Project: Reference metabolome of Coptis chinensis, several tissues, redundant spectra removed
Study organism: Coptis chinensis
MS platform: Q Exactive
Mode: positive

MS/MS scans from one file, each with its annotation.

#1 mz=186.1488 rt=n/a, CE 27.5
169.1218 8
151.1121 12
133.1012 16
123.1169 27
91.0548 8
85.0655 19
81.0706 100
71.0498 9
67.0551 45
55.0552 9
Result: The ion is C10H20NO2+. Confidence 1.00.
Peak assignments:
55.0552: C4H7+ (C6H13NO2 lost)
67.0551: C5H7+ (C5H13NO2 lost)
71.0498: C4H7O+ (C6H13NO lost)
81.0706: C6H9+ (C4H11NO2 lost)
85.0655: C5H9O+ (C5H11NO lost)
91.0548: C7H7+ (C3H13NO2 lost)
123.1169: C9H15+ (CH5NO2 lost)
133.1012: C10H13+ (2 H2O + NH3 lost)
151.1121: C10H15O+ (H2O + NH3 lost)
169.1218: C10H17O2+ (NH3 lost)

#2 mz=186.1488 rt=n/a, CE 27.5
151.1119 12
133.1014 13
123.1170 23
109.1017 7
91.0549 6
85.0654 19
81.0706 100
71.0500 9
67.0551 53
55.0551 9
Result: The ion is C10H20NO2+. Confidence 1.00.
Peak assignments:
55.0551: C4H7+ (C6H13NO2 lost)
67.0551: C5H7+ (C5H13NO2 lost)
71.0500: C4H7O+ (C6H13NO lost)
81.0706: C6H9+ (C4H11NO2 lost)
85.0654: C5H9O+ (C5H11NO lost)
91.0549: C7H7+ (C3H13NO2 lost)
109.1017: C8H13+ (C2H7NO2 lost)
123.1170: C9H15+ (CH5NO2 lost)
133.1014: C10H13+ (2 H2O + NH3 lost)
151.1119: C10H15O+ (H2O + NH3 lost)

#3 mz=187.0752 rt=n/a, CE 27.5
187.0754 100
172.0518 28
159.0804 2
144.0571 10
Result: The ion is C12H11O2+. Confidence 1.00.
Peak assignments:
144.0571: C10H8O+•
159.0804: C11H11O+ (CO lost)
172.0518: C11H8O2+•
187.0754: C12H11O2+ (precursor)

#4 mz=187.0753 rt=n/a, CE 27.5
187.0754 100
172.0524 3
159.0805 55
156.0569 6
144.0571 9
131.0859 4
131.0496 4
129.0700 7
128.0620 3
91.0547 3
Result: The ion is C12H11O2+. Confidence 1.00.
Peak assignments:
91.0547: C7H7+ (C5H4O2 lost)
129.0700: C10H9+ (C2H2O2 lost)
131.0496: C9H7O+ (C3H4O lost)
131.0859: C10H11+ (C2O2 lost)
144.0571: C10H8O+•
156.0569: C11H8O+•
159.0805: C11H11O+ (CO lost)
187.0754: C12H11O2+ (precursor)

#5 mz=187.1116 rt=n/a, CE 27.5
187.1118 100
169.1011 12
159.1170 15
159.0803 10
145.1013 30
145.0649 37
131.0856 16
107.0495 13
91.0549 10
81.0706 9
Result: The ion is C13H15O+. Confidence 0.99.
Peak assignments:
81.0706: C6H9+ (C7H6O lost)
91.0549: C7H7+ (C6H8O lost)
107.0495: C7H7O+ (C6H8 lost)
131.0856: C10H11+ (C3H4O lost)
145.0649: C10H9O+ (C3H6 lost)
145.1013: C11H13+ (C2H2O lost)
159.0803: C11H11O+ (C2H4 lost)
159.1170: C12H15+ (CO lost)
169.1011: C13H13+ (H2O lost)
187.1118: C13H15O+ (precursor)

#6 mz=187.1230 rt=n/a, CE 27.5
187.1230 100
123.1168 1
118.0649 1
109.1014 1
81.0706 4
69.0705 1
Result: Likely formula C12H14N2 ([M+H]+, ion C12H15N2+). Confidence 0.92.
Peak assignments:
69.0705: C5H9+ (C7H6N2 lost)
81.0706: C6H9+ (C6H6N2 lost)
109.1014: C8H13+ (C4H2N2 lost)
118.0649: C8H8N+ (C4H7N lost)
187.1230: C12H15N2+ (precursor)
Structure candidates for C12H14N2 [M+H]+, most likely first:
0.12 2-(5,5,6-trimethylcyclohex-3-en-1-ylidene)propanedinitrile, CC1C(=C(C#N)C#N)CC=CC1(C)C
0.06 2-(1,2-dimethylcyclohexa-2,4-dien-1-yl)butanedinitrile, CC1=CC=CCC1(C)C(C#N)CC#N
0.06 2-(3,5,5-trimethylcyclohex-2-en-1-ylidene)propanedinitrile, CC1=CC(=C(C#N)C#N)CC(C)(C)C1
0.76 other

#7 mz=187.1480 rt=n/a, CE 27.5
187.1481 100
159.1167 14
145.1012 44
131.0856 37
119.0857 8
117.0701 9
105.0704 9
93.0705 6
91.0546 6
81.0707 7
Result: The ion is C14H19+. Confidence 0.99.
Peak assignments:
81.0707: C6H9+ (C8H10 lost)
91.0546: C7H7+ (C7H12 lost)
93.0705: C7H9+ (C7H10 lost)
105.0704: C8H9+ (C6H10 lost)
117.0701: C9H9+ (C5H10 lost)
119.0857: C9H11+ (C5H8 lost)
131.0856: C10H11+ (C4H8 lost)
145.1012: C11H13+ (C3H6 lost)
159.1167: C12H15+ (C2H4 lost)
187.1481: C14H19+ (precursor)

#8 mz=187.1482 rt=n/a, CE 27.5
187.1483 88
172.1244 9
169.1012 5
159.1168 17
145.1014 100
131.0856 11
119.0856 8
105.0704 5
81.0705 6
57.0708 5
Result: The ion is C14H19+. Confidence 1.00.
Peak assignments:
57.0708: C4H9+ (C10H10 lost)
81.0705: C6H9+ (C8H10 lost)
105.0704: C8H9+ (C6H10 lost)
119.0856: C9H11+ (C5H8 lost)
131.0856: C10H11+ (C4H8 lost)
145.1014: C11H13+ (C3H6 lost)
159.1168: C12H15+ (C2H4 lost)
187.1483: C14H19+ (precursor)

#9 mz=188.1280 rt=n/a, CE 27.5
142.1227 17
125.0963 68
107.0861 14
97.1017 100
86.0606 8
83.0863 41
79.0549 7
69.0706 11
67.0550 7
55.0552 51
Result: Likely formula C9H17NO3 ([M+H]+, ion C9H18NO3+). Class: Fatty Acyls. Confidence 0.94.
Peak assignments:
55.0552: C4H7+ (C5H11NO3 lost)
67.0550: C5H7+ (C4H11NO3 lost)
69.0706: C5H9+ (C4H9NO3 lost)
79.0549: C6H7+ (C3H11NO3 lost)
83.0863: C6H11+ (C3H7NO3 lost)
86.0606: C4H8NO+ (C5H10O2 lost)
97.1017: C7H13+ (C2H5NO3 lost)
107.0861: C8H11+ (CH7NO3 lost)
125.0963: C8H13O+ (CH5NO2 lost)
142.1227: C8H16NO+ (CH2O2 lost)

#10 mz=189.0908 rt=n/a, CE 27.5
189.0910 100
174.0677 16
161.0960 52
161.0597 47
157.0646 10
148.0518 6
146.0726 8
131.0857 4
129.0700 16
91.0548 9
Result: The ion is C12H13O2+. Class: Benzofurans. Confidence 1.00.
Peak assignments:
91.0548: C7H7+ (C5H6O2 lost)
129.0700: C10H9+ (C2H4O2 lost)
131.0857: C10H11+ (C2H2O2 lost)
146.0726: C10H10O+•
148.0518: C9H8O2+•
157.0646: C11H9O+ (CH4O lost)
161.0597: C10H9O2+ (C2H4 lost)
161.0960: C11H13O+ (CO lost)
174.0677: C11H10O2+•
189.0910: C12H13O2+ (precursor)

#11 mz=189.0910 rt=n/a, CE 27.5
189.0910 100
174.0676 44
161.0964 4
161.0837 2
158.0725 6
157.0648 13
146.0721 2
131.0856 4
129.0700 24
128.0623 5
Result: The ion is C12H13O2+. Confidence 1.00.
Peak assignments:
128.0623: C10H8+•
129.0700: C10H9+ (C2H4O2 lost)
131.0856: C10H11+ (C2H2O2 lost)
157.0648: C11H9O+ (CH4O lost)
158.0725: C11H10O+•
161.0964: C11H13O+ (CO lost)
174.0676: C11H10O2+•
189.0910: C12H13O2+ (precursor)

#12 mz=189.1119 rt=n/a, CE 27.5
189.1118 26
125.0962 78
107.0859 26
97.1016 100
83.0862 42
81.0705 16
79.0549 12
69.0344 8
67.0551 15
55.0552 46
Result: [M+H]+, C9H16O4, C(CCCCCCC(=O)O)C(=O)O, Azelaic acid [level 2]. Belongs to Lipids and lipid-like molecules / Fatty Acyls.
Peak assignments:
55.0552: C4H7+ (C5H10O4 lost)
67.0551: C5H7+ (C4H10O4 lost)
69.0344: C4H5O+ (C5H12O3 lost)
79.0549: C6H7+ (C3H10O4 lost)
81.0705: C6H9+ (C3H8O4 lost)
83.0862: C6H11+ (C3H6O4 lost)
97.1016: C7H13+ (C2H4O4 lost)
107.0859: C8H11+ (CH6O4 lost)
125.0962: C8H13O+ (CH2O2 + H2O lost)
189.1118: C9H17O4+ (precursor)
